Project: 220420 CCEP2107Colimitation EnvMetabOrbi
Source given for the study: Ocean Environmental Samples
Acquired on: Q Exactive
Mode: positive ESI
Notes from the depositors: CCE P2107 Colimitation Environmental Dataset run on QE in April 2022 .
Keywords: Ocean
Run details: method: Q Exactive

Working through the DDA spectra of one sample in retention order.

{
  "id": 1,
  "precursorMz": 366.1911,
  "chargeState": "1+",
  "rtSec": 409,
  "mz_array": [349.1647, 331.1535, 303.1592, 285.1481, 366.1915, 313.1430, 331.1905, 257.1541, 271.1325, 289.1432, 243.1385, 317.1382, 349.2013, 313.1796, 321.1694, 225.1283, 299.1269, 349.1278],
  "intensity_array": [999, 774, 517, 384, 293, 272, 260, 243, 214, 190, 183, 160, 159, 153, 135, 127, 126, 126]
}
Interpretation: Composition C19H28NO6+; not identified further.
Assigned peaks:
  225.1283 C16H17O+ (loss of C3H11NO5)
  243.1385 C16H19O2+ (loss of C3H9NO4)
  257.1541 C17H21O2+ (loss of C2H7NO4)
  271.1325 C17H19O3+ (loss of C2H9NO3)
  285.1481 C18H21O3+ (loss of CH7NO3)
  289.1432 C17H21O4+ (loss of C2H7NO2)
  303.1592 C18H23O4+ (loss of CH5NO2)
  313.1430 C19H21O4+ (loss of 2 H2O + NH3)
  317.1382 C18H21O5+ (loss of CH7NO)
  321.1694 C18H25O5+ (loss of CH3NO)
  331.1535 C19H23O5+ (loss of H2O + NH3)
  349.1647 C19H25O6+ (loss of NH3)
  366.1915 C19H28NO6+ precursor

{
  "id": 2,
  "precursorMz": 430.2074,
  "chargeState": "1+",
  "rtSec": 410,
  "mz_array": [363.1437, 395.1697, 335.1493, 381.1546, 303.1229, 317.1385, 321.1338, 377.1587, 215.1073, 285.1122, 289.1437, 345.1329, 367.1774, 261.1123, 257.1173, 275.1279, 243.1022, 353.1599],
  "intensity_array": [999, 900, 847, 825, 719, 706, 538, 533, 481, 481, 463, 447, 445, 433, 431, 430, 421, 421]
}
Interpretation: Likely formula C20H28O9 ([M+NH4]+, ion C20H32NO9+).
Assigned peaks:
  215.1073 C14H15O2+
  285.1122 C17H17O4+ (loss of C3H15NO5)
  289.1437 C17H21O4+ (loss of C3H11NO5)
  303.1229 C17H19O5+ (loss of C3H13NO4)
  317.1385 C18H21O5+ (loss of C2H11NO4)
  321.1338 C17H21O6+ (loss of C3H11NO3)
  335.1493 C18H23O6+ (loss of C2H9NO3)
  345.1329 C19H21O6+ (loss of CH11NO3)
  353.1599 C18H25O7+ (loss of C2H7NO2)
  363.1437 C19H23O7+ (loss of CH9NO2)
  381.1546 C19H25O8+ (loss of CH7NO)
  395.1697 C20H27O8+ (loss of H2O + NH3)

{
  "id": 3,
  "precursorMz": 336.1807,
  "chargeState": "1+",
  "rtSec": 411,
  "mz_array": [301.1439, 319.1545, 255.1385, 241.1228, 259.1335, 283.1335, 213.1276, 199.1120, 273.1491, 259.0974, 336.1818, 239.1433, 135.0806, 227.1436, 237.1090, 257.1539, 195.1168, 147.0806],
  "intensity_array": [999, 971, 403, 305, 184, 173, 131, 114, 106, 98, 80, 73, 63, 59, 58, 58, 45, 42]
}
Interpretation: Likely formula C18H22O5 ([M+NH4]+, ion C18H26NO5+).
Assigned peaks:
  135.0806 C9H11O+
  147.0806 C10H11O+ (loss of C8H15NO4)
  195.1168 C15H15+ (loss of C3H11NO5)
  199.1120 C14H15O+ (loss of C4H11NO4)
  213.1276 C15H17O+ (loss of C3H9NO4)
  227.1436 C16H19O+ (loss of C2H7NO4)
  239.1433 C17H19O+ (loss of CH7NO4)
  241.1228 C16H17O2+ (loss of C2H9NO3)
  255.1385 C17H19O2+ (loss of CH7NO3)
  257.1539 C17H21O2+ (loss of CH5NO3)
  259.0974 C15H15O4+ (loss of C3H11NO)
  259.1335 C16H19O3+ (loss of C2H7NO2)
  273.1491 C17H21O3+ (loss of CH5NO2)
  283.1335 C18H19O3+ (loss of 2 H2O + NH3)
  301.1439 C18H21O4+ (loss of H2O + NH3)
  319.1545 C18H23O5+ (loss of NH3)
  336.1818 C18H26NO5+ precursor

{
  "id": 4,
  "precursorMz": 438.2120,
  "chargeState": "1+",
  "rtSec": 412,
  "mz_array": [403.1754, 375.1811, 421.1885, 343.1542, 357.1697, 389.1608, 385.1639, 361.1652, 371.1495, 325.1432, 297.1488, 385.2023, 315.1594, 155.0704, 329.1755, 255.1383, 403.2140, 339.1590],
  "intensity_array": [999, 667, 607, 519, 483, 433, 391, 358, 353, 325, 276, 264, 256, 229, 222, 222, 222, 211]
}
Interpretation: Likely formula C22H28O8 ([M+NH4]+, ion C22H32NO8+). Class: Prenol lipids.
Assigned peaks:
  155.0704 C8H11O3+
  255.1383 C17H19O2+ (loss of C5H13NO6)
  297.1488 C19H21O3+ (loss of C3H11NO5)
  315.1594 C19H23O4+ (loss of C3H9NO4)
  325.1432 C20H21O4+ (loss of C2H11NO4)
  329.1755 C20H25O4+ (loss of C2H7NO4)
  339.1590 C21H23O4+ (loss of CH9NO4)
  343.1542 C20H23O5+ (loss of C2H9NO3)
  357.1697 C21H25O5+ (loss of CH7NO3)
  361.1652 C20H25O6+ (loss of C2H7NO2)
  371.1495 C21H23O6+ (loss of CH9NO2)
  375.1811 C21H27O6+ (loss of CH5NO2)
  385.1639 C22H25O6+ (loss of 2 H2O + NH3)
  389.1608 C21H25O7+ (loss of CH7NO)
  403.1754 C22H27O7+ (loss of H2O + NH3)

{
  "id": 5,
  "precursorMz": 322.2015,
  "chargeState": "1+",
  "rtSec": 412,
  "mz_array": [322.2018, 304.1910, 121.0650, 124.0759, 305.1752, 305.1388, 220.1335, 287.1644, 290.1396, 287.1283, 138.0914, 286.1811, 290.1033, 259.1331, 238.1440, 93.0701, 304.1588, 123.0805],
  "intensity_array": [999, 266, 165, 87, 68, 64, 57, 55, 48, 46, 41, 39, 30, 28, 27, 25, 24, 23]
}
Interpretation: Composition C18H28NO4+; not identified further.
Assigned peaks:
  93.0701 C7H9+
  121.0650 C8H9O+
  123.0805 C8H11O+ (loss of C10H17NO3)
  124.0759 C7H10NO+ (loss of C11H18O3)
  138.0914 C8H12NO+ (loss of C10H16O3)
  220.1335 C13H18NO2+ (loss of C5H10O2)
  238.1440 C13H20NO3+ (loss of C5H8O)
  259.1331 C16H19O3+ (loss of C2H9NO)
  286.1811 C18H24NO2+ (loss of 2 H2O)
  287.1644 C18H23O3+ (loss of H2O + NH3)
  304.1910 C18H26NO3+ (loss of H2O)
  305.1752 C18H25O4+ (loss of NH3)
  322.2018 C18H28NO4+ precursor

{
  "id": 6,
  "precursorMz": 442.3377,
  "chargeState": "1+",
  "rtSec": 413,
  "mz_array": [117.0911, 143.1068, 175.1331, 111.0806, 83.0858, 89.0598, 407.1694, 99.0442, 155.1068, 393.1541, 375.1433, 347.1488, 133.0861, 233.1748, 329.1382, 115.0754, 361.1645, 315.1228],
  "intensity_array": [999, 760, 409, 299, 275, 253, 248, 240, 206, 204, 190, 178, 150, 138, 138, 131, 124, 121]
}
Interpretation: Likely formula C21H44O8 ([M+NH4]+, ion C21H48NO8+). Class: Organooxygen compounds.
Assigned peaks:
  83.0858 C6H11+
  89.0598 C4H9O2+
  99.0442 C5H7O2+
  111.0806 C7H11O+
  115.0754 C6H11O2+
  117.0911 C6H13O2+
  133.0861 C6H13O3+
  143.1068 C8H15O2+
  155.1068 C9H15O2+
  175.1331 C9H19O3+
  233.1748 C12H25O4+

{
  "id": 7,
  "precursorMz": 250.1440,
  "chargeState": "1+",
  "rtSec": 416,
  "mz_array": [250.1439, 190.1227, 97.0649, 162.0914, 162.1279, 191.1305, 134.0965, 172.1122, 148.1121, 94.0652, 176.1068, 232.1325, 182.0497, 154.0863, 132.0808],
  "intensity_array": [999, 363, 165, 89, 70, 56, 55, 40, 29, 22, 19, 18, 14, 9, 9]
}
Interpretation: Composition C14H20NO3+; not identified further.
Assigned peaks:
  94.0652 C6H8N+ (loss of C8H12O3)
  97.0649 C6H9O+ (loss of C8H11NO2)
  134.0965 C9H12N+ (loss of C5H8O3)
  148.1121 C10H14N+ (loss of C4H6O3)
  162.0914 C10H12NO+ (loss of C4H8O2)
  162.1279 C11H16N+ (loss of C3H4O3)
  172.1122 C12H14N+ (loss of C2H6O3)
  176.1068 C11H14NO+ (loss of C3H6O2)
  190.1227 C12H16NO+ (loss of C2H4O2)
  191.1305 C12H17NO+•
  250.1439 C14H20NO3+ precursor

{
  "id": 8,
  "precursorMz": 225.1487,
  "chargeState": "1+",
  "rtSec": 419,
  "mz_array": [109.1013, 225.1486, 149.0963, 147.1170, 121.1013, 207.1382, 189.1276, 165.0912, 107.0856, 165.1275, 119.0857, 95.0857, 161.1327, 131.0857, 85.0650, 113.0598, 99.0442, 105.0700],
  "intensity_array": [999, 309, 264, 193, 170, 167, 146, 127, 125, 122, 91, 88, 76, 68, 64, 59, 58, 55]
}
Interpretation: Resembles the [M+H]+ spectrum of 7-methylidene-10-oxo-4-propan-2-ylundec-5-enoic acid (C=C(C=CC(CCC(=O)O)C(C)C)CCC(C)=O, m/z 253.1798); the precursor differs by -C2H4. (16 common, 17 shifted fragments) So [M+H]+ of C13H20O3. Treat the relationship as a lead only.
Assigned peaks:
  85.0650 C5H9O+ (loss of C8H12O2)
  95.0857 C7H11+ (loss of C6H10O3)
  99.0442 C5H7O2+ (loss of C8H14O)
  105.0700 C8H9+ (loss of C5H12O3)
  107.0856 C8H11+ (loss of C5H10O3)
  109.1013 C8H13+ (loss of C5H8O3)
  113.0598 C6H9O2+ (loss of C7H12O)
  119.0857 C9H11+ (loss of C4H10O3)
  121.1013 C9H13+ (loss of C4H8O3)
  131.0857 C10H11+ (loss of C3H10O3)
  147.1170 C11H15+ (loss of C2H6O3)
  149.0963 C10H13O+ (loss of C3H8O2)
  161.1327 C12H17+ (loss of CH2O2 + H2O)
  165.0912 C10H13O2+ (loss of C3H8O)
  165.1275 C11H17O+ (loss of C2H4O2)
  189.1276 C13H17O+ (loss of 2 H2O)
  207.1382 C13H19O2+ (loss of H2O)
  225.1486 C13H21O3+ precursor

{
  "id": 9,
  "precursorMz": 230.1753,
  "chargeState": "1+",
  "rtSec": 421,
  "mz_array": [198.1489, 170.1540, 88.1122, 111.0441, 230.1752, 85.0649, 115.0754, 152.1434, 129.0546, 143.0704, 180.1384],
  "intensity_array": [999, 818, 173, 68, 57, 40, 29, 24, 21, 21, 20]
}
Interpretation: Likely formula C12H23NO3 ([M+H]+, ion C12H24NO3+).
Assigned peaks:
  85.0649 C5H9O+ (loss of C7H15NO2)
  88.1122 C5H14N+ (loss of C7H10O3)
  111.0441 C6H7O2+ (loss of C6H17NO)
  170.1540 C10H20NO+ (loss of C2H4O2)
  198.1489 C11H20NO2+ (loss of CH4O)
  230.1752 C12H24NO3+ precursor

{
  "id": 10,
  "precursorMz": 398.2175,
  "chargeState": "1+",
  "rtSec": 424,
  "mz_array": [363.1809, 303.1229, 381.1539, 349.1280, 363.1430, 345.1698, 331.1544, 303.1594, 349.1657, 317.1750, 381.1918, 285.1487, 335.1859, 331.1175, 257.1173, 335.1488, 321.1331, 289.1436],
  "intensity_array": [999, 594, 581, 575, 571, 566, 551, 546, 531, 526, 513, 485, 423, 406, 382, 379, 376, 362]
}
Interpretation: Likely formula C20H28O7 ([M+NH4]+, ion C20H32NO7+).
Assigned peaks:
  285.1487 C18H21O3+ (loss of C2H11NO4)
  289.1436 C17H21O4+ (loss of C3H11NO3)
  303.1229 C17H19O5+ (loss of C3H13NO2)
  303.1594 C18H23O4+ (loss of C2H9NO3)
  317.1750 C19H25O4+ (loss of CH7NO3)
  321.1331 C17H21O6+ (loss of C3H11NO)
  331.1544 C19H23O5+ (loss of CH9NO2)
  335.1488 C18H23O6+ (loss of C2H9NO)
  335.1859 C19H27O5+ (loss of CH5NO2)
  345.1698 C20H25O5+ (loss of 2 H2O + NH3)
  349.1657 C19H25O6+ (loss of CH7NO)
  363.1809 C20H27O6+ (loss of H2O + NH3)
  381.1918 C20H29O7+ (loss of NH3)

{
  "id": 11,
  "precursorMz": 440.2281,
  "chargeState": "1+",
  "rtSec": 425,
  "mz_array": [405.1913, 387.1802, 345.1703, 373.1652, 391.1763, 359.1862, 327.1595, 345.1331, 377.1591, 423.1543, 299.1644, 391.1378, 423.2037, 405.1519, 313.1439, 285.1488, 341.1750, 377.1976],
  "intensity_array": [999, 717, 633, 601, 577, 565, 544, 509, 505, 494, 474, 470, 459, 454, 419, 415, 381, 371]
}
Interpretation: Likely formula C22H30O8 ([M+NH4]+, ion C22H34NO8+).
Assigned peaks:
  299.1644 C19H23O3+ (loss of C3H11NO5)
  313.1439 C19H21O4+ (loss of C3H13NO4)
  327.1595 C20H23O4+ (loss of C2H11NO4)
  341.1750 C21H25O4+ (loss of CH9NO4)
  345.1331 C19H21O6+ (loss of C3H13NO2)
  345.1703 C20H25O5+ (loss of C2H9NO3)
  359.1862 C21H27O5+ (loss of CH7NO3)
  373.1652 C21H25O6+ (loss of CH9NO2)
  377.1591 C20H25O7+ (loss of C2H9NO)
  387.1802 C22H27O6+ (loss of 2 H2O + NH3)
  391.1763 C21H27O7+ (loss of CH7NO)
  405.1913 C22H29O7+ (loss of H2O + NH3)

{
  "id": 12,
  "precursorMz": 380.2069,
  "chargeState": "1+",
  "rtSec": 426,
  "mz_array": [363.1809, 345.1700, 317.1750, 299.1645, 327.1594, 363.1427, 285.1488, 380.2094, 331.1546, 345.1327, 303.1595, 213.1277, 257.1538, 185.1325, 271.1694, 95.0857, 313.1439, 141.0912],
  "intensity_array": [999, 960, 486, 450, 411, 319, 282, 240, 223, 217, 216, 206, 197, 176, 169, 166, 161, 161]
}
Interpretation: Likely formula C20H26O6 ([M+NH4]+, ion C20H30NO6+).
Assigned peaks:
  95.0857 C7H11+
  141.0912 C8H13O2+
  185.1325 C14H17+ (loss of C6H13NO6)
  213.1277 C15H17O+ (loss of C5H13NO5)
  257.1538 C17H21O2+ (loss of C3H9NO4)
  271.1694 C18H23O2+ (loss of C2H7NO4)
  285.1488 C18H21O3+ (loss of C2H9NO3)
  299.1645 C19H23O3+ (loss of CH7NO3)
  303.1595 C18H23O4+ (loss of C2H7NO2)
  313.1439 C19H21O4+ (loss of CH9NO2)
  317.1750 C19H25O4+ (loss of CH5NO2)
  327.1594 C20H23O4+ (loss of 2 H2O + NH3)
  331.1546 C19H23O5+ (loss of CH7NO)
  345.1700 C20H25O5+ (loss of H2O + NH3)
  363.1809 C20H27O6+ (loss of NH3)
  380.2094 C20H30NO6+ precursor

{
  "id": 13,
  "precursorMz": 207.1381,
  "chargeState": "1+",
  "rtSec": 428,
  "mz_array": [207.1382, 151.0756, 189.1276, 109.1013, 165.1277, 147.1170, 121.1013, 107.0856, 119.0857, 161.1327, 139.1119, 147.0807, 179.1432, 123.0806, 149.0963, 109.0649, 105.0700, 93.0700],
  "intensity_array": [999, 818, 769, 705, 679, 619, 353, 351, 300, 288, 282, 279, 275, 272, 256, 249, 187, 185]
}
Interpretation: Composition C13H19O2+; not identified further.
Assigned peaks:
  93.0700 C7H9+ (loss of C6H10O2)
  105.0700 C8H9+ (loss of C5H10O2)
  107.0856 C8H11+ (loss of C5H8O2)
  109.0649 C7H9O+ (loss of C6H10O)
  109.1013 C8H13+ (loss of C5H6O2)
  119.0857 C9H11+ (loss of C4H8O2)
  121.1013 C9H13+ (loss of C4H6O2)
  123.0806 C8H11O+ (loss of C5H8O)
  139.1119 C9H15O+ (loss of C4H4O)
  147.0807 C10H11O+ (loss of C3H8O)
  147.1170 C11H15+ (loss of C2H4O2)
  149.0963 C10H13O+ (loss of C3H6O)
  151.0756 C9H11O2+ (loss of C4H8)
  161.1327 C12H17+ (loss of CH2O2)
  165.1277 C11H17O+ (loss of C2H2O)
  179.1432 C12H19O+ (loss of CO)
  189.1276 C13H17O+ (loss of H2O)
  207.1382 C13H19O2+ precursor

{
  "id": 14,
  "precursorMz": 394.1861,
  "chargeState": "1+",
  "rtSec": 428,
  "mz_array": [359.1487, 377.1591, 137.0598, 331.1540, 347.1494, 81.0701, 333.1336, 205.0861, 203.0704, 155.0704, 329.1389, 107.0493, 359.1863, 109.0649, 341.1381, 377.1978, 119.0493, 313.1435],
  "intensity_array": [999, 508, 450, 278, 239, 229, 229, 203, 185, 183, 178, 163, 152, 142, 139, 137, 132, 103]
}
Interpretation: Likely formula C20H24O7 ([M+NH4]+, ion C20H28NO7+).
Assigned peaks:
  81.0701 C6H9+
  107.0493 C7H7O+
  109.0649 C7H9O+
  119.0493 C8H7O+
  137.0598 C8H9O2+
  155.0704 C8H11O3+
  203.0704 C12H11O3+ (loss of C8H17NO4)
  205.0861 C12H13O3+ (loss of C8H15NO4)
  313.1435 C19H21O4+ (loss of CH7NO3)
  329.1389 C19H21O5+ (loss of CH7NO2)
  331.1540 C19H23O5+ (loss of CH5NO2)
  333.1336 C18H21O6+ (loss of C2H7NO)
  341.1381 C20H21O5+ (loss of 2 H2O + NH3)
  347.1494 C19H23O6+ (loss of CH5NO)
  359.1487 C20H23O6+ (loss of H2O + NH3)
  377.1591 C20H25O7+ (loss of NH3)

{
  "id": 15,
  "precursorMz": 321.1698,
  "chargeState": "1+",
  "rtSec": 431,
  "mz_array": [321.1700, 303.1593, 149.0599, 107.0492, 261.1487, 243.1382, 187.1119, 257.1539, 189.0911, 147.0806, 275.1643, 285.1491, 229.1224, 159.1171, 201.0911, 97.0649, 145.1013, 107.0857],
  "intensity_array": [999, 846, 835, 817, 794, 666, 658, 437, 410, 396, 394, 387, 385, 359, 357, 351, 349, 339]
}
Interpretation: Composition C18H25O5+; not identified further.
Assigned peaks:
  97.0649 C6H9O+
  107.0492 C7H7O+
  107.0857 C8H11+
  145.1013 C11H13+ (loss of C7H12O5)
  147.0806 C10H11O+ (loss of C8H14O4)
  149.0599 C9H9O2+ (loss of C9H16O3)
  159.1171 C12H15+ (loss of C6H10O5)
  187.1119 C13H15O+ (loss of C5H10O4)
  189.0911 C12H13O2+ (loss of C6H12O3)
  201.0911 C13H13O2+ (loss of C5H12O3)
  229.1224 C15H17O2+ (loss of C3H8O3)
  243.1382 C16H19O2+ (loss of C2H6O3)
  257.1539 C17H21O2+ (loss of CH2O2 + H2O)
  261.1487 C16H21O3+ (loss of C2H4O2)
  275.1643 C17H23O3+ (loss of CH2O2)
  285.1491 C18H21O3+ (loss of 2 H2O)
  303.1593 C18H23O4+ (loss of H2O)
  321.1700 C18H25O5+ precursor

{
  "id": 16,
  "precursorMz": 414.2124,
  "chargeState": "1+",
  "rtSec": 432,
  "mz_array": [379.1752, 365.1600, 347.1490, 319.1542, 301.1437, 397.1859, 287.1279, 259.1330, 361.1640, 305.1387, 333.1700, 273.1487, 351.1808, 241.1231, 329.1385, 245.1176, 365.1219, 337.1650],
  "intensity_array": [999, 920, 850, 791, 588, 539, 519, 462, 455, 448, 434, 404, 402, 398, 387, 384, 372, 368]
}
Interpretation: Likely formula C20H28O8 ([M+NH4]+, ion C20H32NO8+).
Assigned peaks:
  273.1487 C17H21O3+ (loss of C3H11NO5)
  287.1279 C17H19O4+ (loss of C3H13NO4)
  301.1437 C18H21O4+ (loss of C2H11NO4)
  305.1387 C17H21O5+ (loss of C3H11NO3)
  319.1542 C18H23O5+ (loss of C2H9NO3)
  329.1385 C19H21O5+ (loss of CH11NO3)
  333.1700 C19H25O5+ (loss of CH7NO3)
  337.1650 C18H25O6+ (loss of C2H7NO2)
  347.1490 C19H23O6+ (loss of CH9NO2)
  351.1808 C19H27O6+ (loss of CH5NO2)
  361.1640 C20H25O6+ (loss of 2 H2O + NH3)
  365.1600 C19H25O7+ (loss of CH7NO)
  379.1752 C20H27O7+ (loss of H2O + NH3)
  397.1859 C20H29O8+ (loss of NH3)

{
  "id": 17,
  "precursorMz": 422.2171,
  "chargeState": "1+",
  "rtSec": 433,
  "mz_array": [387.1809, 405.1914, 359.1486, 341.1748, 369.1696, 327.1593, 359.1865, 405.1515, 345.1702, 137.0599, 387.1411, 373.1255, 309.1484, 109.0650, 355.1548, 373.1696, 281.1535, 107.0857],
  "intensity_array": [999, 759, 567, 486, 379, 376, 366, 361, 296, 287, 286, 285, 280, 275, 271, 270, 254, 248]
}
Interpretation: Likely formula C22H28O7 ([M+NH4]+, ion C22H32NO7+).
Assigned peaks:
  107.0857 C8H11+
  109.0650 C7H9O+
  137.0599 C8H9O2+
  281.1535 C19H21O2+ (loss of C3H11NO5)
  309.1484 C20H21O3+ (loss of C2H11NO4)
  327.1593 C20H23O4+ (loss of C2H9NO3)
  341.1748 C21H25O4+ (loss of CH7NO3)
  345.1702 C20H25O5+ (loss of C2H7NO2)
  355.1548 C21H23O5+ (loss of CH9NO2)
  359.1486 C20H23O6+ (loss of C2H9NO)
  359.1865 C21H27O5+ (loss of CH5NO2)
  369.1696 C22H25O5+ (loss of 2 H2O + NH3)
  387.1809 C22H27O6+ (loss of H2O + NH3)
  405.1914 C22H29O7+ (loss of NH3)

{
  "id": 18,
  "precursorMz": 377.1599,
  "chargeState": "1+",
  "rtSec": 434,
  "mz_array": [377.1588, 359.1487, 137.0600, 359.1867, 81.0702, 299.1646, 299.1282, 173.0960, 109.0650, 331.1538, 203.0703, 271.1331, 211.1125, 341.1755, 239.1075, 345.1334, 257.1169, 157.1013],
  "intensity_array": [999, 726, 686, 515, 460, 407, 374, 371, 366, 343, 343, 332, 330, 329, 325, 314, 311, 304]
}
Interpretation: Composition C20H25O7+; not identified further. Possibly formed in the source.
Assigned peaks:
  81.0702 C6H9+
  109.0650 C7H9O+
  137.0600 C8H9O2+
  157.1013 C12H13+
  173.0960 C12H13O+
  203.0703 C12H11O3+ (loss of C8H14O4)
  211.1125 C15H15O+ (loss of C5H10O6)
  239.1075 C16H15O2+ (loss of C4H10O5)
  257.1169 C16H17O3+ (loss of C4H8O4)
  271.1331 C17H19O3+ (loss of C3H6O4)
  299.1282 C18H19O4+ (loss of C2H6O3)
  299.1646 C19H23O3+ (loss of CH2O4)
  331.1538 C19H23O5+ (loss of CH2O2)
  345.1334 C19H21O6+ (loss of CH4O)
  359.1487 C20H23O6+ (loss of H2O)
  377.1588 C20H25O7+ precursor

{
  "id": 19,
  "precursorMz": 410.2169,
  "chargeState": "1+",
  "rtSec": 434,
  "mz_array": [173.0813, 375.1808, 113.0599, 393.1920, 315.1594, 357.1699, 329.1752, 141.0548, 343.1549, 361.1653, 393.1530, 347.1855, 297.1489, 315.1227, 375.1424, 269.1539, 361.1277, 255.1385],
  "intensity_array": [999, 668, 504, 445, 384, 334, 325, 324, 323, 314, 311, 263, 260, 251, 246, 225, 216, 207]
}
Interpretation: Likely formula C21H28O7 ([M+NH4]+, ion C21H32NO7+).
Assigned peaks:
  113.0599 C6H9O2+
  141.0548 C7H9O3+
  173.0813 C8H13O4+
  269.1539 C18H21O2+ (loss of C3H11NO5)
  297.1489 C19H21O3+ (loss of C2H11NO4)
  315.1227 C18H19O5+ (loss of C3H13NO2)
  315.1594 C19H23O4+ (loss of C2H9NO3)
  329.1752 C20H25O4+ (loss of CH7NO3)
  343.1549 C20H23O5+ (loss of CH9NO2)
  347.1855 C20H27O5+ (loss of CH5NO2)
  357.1699 C21H25O5+ (loss of 2 H2O + NH3)
  361.1653 C20H25O6+ (loss of CH7NO)
  375.1808 C21H27O6+ (loss of H2O + NH3)
  393.1920 C21H29O7+ (loss of NH3)

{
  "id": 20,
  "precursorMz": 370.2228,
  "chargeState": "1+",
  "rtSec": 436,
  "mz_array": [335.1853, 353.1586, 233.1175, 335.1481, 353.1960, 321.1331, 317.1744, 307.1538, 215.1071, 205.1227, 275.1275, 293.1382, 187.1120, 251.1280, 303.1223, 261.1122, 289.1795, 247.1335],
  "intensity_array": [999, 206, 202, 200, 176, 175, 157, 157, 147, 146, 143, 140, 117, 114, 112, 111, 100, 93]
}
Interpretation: Likely formula C19H28O6 ([M+NH4]+, ion C19H32NO6+).
Assigned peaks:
  187.1120 C13H15O+ (loss of C6H17NO5)
  205.1227 C13H17O2+ (loss of C6H15NO4)
  251.1280 C14H19O4+ (loss of C5H13NO2)
  275.1275 C16H19O4+ (loss of C3H13NO2)
  289.1795 C18H25O3+ (loss of CH7NO3)
  293.1382 C16H21O5+ (loss of C3H11NO)
  307.1538 C17H23O5+ (loss of C2H9NO)
  317.1744 C19H25O4+ (loss of 2 H2O + NH3)
  335.1853 C19H27O5+ (loss of H2O + NH3)
  353.1960 C19H29O6+ (loss of NH3)
